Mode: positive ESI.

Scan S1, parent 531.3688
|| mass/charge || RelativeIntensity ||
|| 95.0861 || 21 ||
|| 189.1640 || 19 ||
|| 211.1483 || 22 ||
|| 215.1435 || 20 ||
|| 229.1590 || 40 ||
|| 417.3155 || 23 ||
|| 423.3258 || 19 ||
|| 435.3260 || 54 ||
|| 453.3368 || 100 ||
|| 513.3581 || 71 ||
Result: Composition C32H51O6+; not identified further. Class: Prenol lipids. tR 6.0 min.
Peak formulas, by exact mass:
- m/z 95.0861 C7H11+
- m/z 211.1483 C16H19+
- m/z 215.1435 C15H19O+
- m/z 229.1590 C16H21O+
- m/z 417.3155 C30H41O+
- m/z 423.3258 C29H43O2+
- m/z 435.3260 C30H43O2+ (C2H8O4 lost)
- m/z 453.3368 C30H45O3+ (C2H6O3 lost)
- m/z 513.3581 C32H49O5+ (H2O lost)

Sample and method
Organism or sample type: Jeffersonia diphylla
Acquired on: Orbitrap Fusion
Study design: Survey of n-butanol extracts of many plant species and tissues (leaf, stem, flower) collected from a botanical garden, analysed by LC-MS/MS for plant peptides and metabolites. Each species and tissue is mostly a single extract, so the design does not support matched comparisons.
Setting: botanical garden, adult live plants
Material: leaf
Project: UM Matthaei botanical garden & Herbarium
Tags: Plant peptides
Accession: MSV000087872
